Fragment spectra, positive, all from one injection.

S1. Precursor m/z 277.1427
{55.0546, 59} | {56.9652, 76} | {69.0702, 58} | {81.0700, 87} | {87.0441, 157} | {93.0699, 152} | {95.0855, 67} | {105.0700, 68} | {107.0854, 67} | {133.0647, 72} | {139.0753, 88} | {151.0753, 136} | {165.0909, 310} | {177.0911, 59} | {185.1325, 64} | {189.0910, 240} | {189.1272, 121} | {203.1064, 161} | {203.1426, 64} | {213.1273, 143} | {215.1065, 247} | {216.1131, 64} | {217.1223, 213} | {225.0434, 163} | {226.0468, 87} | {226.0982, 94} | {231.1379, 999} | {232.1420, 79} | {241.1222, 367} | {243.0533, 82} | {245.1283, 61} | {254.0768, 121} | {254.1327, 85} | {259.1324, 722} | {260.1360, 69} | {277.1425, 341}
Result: C16H21O4+; most likely C16H20O4 as [M+H]+. No structure assigned. Estimated probability 0.82. Eluted at 4.1 min.
Peaks: 55.0546: C4H7+; 69.0702: C5H9+; 81.0700: C6H9+; 87.0441: C4H7O2+; 93.0699: C7H9+; 95.0855: C7H11+; 105.0700: C8H9+; 107.0854: C8H11+; 133.0647: C9H9O+; 139.0753: C8H11O2+; 151.0753: C9H11O2+; 165.0909: C10H13O2+; 177.0911: C11H13O2+; 185.1325: C14H17+ (C2H4O4 lost); 189.0910: C12H13O2+ (C4H8O2 lost); 189.1272: C13H17O+ (C3H4O3 lost); 203.1064: C13H15O2+ (C3H6O2 lost); 203.1426: C14H19O+ (C2H2O3 lost); 213.1273: C15H17O+ (CH2O2 + H2O lost); 215.1065: C14H15O2+ (C2H6O2 lost); 217.1223: C14H17O2+ (C2H4O2 lost); 231.1379: C15H19O2+ (CH2O2 lost); 241.1222: C16H17O2+ (2 H2O lost); 259.1324: C16H19O3+ (H2O lost); 277.1425: precursor
Candidates, with the chance of each: CC1=C(C)C(=O)C(CCC2(C)CCC(=O)O2)=C(C)C1=O as [M+H]+ (0.21); CC(=CCC1=C(C)C(=O)C(C)=C(C)C1=O)CCC(=O)O as [M+H]+ (0.16); Tocopheronic acid, CC1=C(C)C(=O)C(CCC(C)(O)CCC(=O)O)=C(C)C1=O as [M+H-H2O]+ (0.07); other (0.56)

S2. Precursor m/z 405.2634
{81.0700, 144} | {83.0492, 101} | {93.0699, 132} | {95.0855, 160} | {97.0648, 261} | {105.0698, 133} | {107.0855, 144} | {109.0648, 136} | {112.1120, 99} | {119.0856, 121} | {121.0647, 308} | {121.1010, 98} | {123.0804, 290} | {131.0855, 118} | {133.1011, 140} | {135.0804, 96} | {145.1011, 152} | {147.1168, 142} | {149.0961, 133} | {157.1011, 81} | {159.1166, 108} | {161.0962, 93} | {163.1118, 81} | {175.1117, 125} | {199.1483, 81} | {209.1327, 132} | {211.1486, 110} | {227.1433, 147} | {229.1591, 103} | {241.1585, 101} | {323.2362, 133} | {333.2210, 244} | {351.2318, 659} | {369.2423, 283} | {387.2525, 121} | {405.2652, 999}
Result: C24H37O5+; most likely C24H36O5 as [M+H]+. No structure assigned. Likely class: Steroids and steroid derivatives. Estimated probability 0.99. Eluted at 4.1 min.
Peaks: 81.0700: C6H9+; 83.0492: C5H7O+; 93.0699: C7H9+; 95.0855: C7H11+; 97.0648: C6H9O+; 105.0698: C8H9+; 107.0855: C8H11+; 109.0648: C7H9O+; 119.0856: C9H11+; 121.0647: C8H9O+; 121.1010: C9H13+; 123.0804: C8H11O+; 131.0855: C10H11+; 135.0804: C9H11O+; 145.1011: C11H13+; 147.1168: C11H15+; 149.0961: C10H13O+; 157.1011: C12H13+; 159.1166: C12H15+; 161.0962: C11H13O+; 163.1118: C11H15O+; 175.1117: C12H15O+; 199.1483: C15H19+; 209.1327: C16H17+; 211.1486: C16H19+; 227.1433: C16H19O+; 229.1591: C16H21O+; 241.1585: C17H21O+; 323.2362: C23H31O+ (CH6O4 lost); 333.2210: C24H29O+ (H8O4 lost); 351.2318: C24H31O2+ (3 H2O lost); 369.2423: C24H33O3+ (2 H2O lost); 387.2525: C24H35O4+ (H2O lost); 405.2652: precursor
Candidates for C24H36O5 [M+H]+, with the chance of each: 7alpha,12alpha-dihydroxy-3-oxochol-4-en-24-oate, CC(CCC(=O)O)C1CCC2C3C(O)CC4=CC(=O)CCC4(C)C3CC(O)C12C (0.14); CC(CCC(=O)O)C1CCC2C3CCC4=CC(=O)CCC4(C)C3C(O)C(O)C12C (in silico) (0.08); 6beta,12alpha-Dihydroxy-3-oxochol-4-en-24-oic Acid, CC(CCC(=O)O)C1CCC2C3CC(O)C4=CC(=O)CCC4(C)C3CC(O)C12C (0.04); CC(CCC(=O)O)C1CCC2C3C(O)CC4=CC(=O)CCC4(C)C3(O)CCC12C (0.04); other (0.70)

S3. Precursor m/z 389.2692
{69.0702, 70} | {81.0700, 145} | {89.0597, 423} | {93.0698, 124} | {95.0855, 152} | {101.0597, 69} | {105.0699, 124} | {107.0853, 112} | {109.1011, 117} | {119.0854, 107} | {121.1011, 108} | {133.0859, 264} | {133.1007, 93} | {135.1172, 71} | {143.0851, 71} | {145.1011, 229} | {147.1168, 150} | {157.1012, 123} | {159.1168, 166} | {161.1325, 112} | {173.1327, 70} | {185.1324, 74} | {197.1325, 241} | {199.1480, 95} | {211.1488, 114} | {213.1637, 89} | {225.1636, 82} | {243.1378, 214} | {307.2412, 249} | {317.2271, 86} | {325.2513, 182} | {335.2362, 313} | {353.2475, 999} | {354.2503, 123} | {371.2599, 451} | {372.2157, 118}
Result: Composition C24H37O4+; not identified further. Likely class: Steroids and steroid derivatives. Estimated probability 1.00. Eluted at 4.1 min.
Peaks: 69.0702: C5H9+; 81.0700: C6H9+; 93.0698: C7H9+; 95.0855: C7H11+; 101.0597: C5H9O2+; 105.0699: C8H9+; 107.0853: C8H11+; 109.1011: C8H13+; 119.0854: C9H11+; 121.1011: C9H13+; 135.1172: C10H15+; 143.0851: C11H11+; 145.1011: C11H13+; 147.1168: C11H15+; 157.1012: C12H13+; 159.1168: C12H15+; 161.1325: C12H17+; 173.1327: C13H17+; 185.1324: C14H17+; 197.1325: C15H17+; 199.1480: C15H19+; 211.1488: C16H19+; 213.1637: C16H21+; 225.1636: C17H21+; 243.1378: C16H19O2+; 307.2412: C23H31+ (CH6O4 lost); 317.2271: C24H29+ (H8O4 lost); 325.2513: C23H33O+ (CH2O2 + H2O lost); 335.2362: C24H31O+ (3 H2O lost); 353.2475: C24H33O2+ (2 H2O lost); 371.2599: C24H35O3+ (H2O lost)
Candidates, with the chance of each: 3,12-Diketocholanic acid, CC(CCC(=O)O)C1CCC2C3CCC4CC(=O)CCC4(C)C3CC(=O)C12C as [M+H]+ (0.28); 7,12-Dioxo-5beta-cholan-24-oic acid, CC(CCC(=O)O)C1CCC2C3C(=O)CC4CCCCC4(C)C3CC(=O)C12C as [M+H]+ (0.04); 3-alpha-7-beta-12-keto, CC(CCC(=O)O)C1CCC2C3C(O)CC4CC(O)CCC4(C)C3CC(=O)C12C as [M+H-H2O]+ (0.04); other (0.64)

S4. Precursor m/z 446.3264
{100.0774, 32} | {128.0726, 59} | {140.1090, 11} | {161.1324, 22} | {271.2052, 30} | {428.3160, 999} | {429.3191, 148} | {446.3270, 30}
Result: Composition C27H44NO4+; not identified further. Likely class: Steroids and steroid derivatives. Estimated probability 1.00. Eluted at 4.2 min.
Peaks: 428.3160: C27H42NO3+ (H2O lost); 446.3270: precursor

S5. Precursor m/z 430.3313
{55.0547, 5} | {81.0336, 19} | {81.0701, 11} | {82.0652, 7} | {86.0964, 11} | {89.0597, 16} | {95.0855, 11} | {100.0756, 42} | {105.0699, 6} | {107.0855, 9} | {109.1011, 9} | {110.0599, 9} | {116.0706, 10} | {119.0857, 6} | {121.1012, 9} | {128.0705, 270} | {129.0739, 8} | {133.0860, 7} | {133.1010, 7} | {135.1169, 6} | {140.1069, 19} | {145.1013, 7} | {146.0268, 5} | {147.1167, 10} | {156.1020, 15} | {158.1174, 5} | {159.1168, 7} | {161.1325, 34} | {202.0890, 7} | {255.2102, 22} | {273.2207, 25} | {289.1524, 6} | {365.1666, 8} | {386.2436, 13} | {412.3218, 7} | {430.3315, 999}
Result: Composition C27H44NO3+; not identified further. Estimated probability 1.00. Eluted at 4.2 min.
Peaks: 81.0336: C5H5O+; 86.0964: C5H12N+; 95.0855: C7H11+; 100.0756: C5H10NO+; 128.0705: C6H10NO2+; 140.1069: C8H14NO+; 156.1020: C8H14NO2+; 161.1325: C12H17+; 255.2102: C19H27+; 273.2207: C19H29O+; 430.3315: precursor

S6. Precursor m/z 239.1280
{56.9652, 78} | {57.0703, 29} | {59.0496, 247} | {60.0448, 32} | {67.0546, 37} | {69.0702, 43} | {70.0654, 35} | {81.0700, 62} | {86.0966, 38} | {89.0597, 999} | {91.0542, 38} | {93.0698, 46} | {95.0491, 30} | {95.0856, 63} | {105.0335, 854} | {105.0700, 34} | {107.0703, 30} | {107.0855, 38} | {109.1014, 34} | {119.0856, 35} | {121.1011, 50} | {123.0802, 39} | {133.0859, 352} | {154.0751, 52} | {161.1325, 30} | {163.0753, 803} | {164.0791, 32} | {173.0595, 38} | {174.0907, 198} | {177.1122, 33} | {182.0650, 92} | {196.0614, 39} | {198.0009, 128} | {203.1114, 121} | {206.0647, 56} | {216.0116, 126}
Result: C13H19O4+; most likely C13H18O4 as [M+H]+. No structure assigned. Likely class: Benzene and substituted derivatives. Estimated probability 0.95. Eluted at 4.2 min.
Peaks: 59.0496: C3H7O+; 69.0702: C5H9+; 81.0700: C6H9+; 89.0597: C4H9O2+; 93.0698: C7H9+; 95.0856: C7H11+; 105.0335: C7H5O+; 121.1011: C9H13+; 163.0753: C10H11O2+ (C3H8O2 lost)

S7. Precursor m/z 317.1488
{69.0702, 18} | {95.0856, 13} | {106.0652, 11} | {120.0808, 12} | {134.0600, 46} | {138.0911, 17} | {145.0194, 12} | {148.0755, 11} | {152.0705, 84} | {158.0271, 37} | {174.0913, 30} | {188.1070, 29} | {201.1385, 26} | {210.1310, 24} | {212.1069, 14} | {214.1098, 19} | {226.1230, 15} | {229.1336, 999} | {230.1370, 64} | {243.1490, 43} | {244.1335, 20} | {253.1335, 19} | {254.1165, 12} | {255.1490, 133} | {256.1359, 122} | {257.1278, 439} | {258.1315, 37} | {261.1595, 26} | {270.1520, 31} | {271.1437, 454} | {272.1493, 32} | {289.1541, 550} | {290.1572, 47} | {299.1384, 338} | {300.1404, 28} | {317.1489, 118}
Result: C17H21N2O4+; most likely C17H20N2O4 as [M+H]+. No structure assigned. Likely class: Tetrapyrroles and derivatives. Estimated probability 0.85. Eluted at 4.2 min.
Peaks: 134.0600: C8H8NO+; 152.0705: C8H10NO2+; 229.1336: C14H17N2O+ (C3H4O3 lost); 243.1490: C15H19N2O+ (C2H2O3 lost); 255.1490: C16H19N2O+ (CH2O3 lost); 257.1278: C15H17N2O2+ (C2H4O2 lost); 271.1437: C16H19N2O2+ (CH2O2 lost); 289.1541: C16H21N2O3+ (CO lost); 299.1384: C17H19N2O3+ (H2O lost); 317.1489: precursor
Candidates for C17H20N2O4 [M+H]+, with the chance of each: CCC1=C(C)C(=O)NC1=Cc1[nH]c(C=O)c(CCC(=O)O)c1C (in silico) (0.11); CCC1=C(C)C(=Cc2[nH]c(C=O)c(CCC(=O)O)c2C)NC1=O (in silico) (0.05); other (0.84)

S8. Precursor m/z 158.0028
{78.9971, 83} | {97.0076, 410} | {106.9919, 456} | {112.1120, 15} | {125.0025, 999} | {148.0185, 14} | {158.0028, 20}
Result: Not annotated. Eluted at 4.3 min.

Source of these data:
Source: Homo sapiens
MS platform: Q Exactive
Study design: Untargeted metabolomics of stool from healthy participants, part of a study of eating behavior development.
Material: stool
Extract: ethanol-water (9:1)
Method: C18 RP-UHPLC, Q Exactive, positive mode
Clinical group: healthy
Study: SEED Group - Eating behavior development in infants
Keywords: Metabolomics
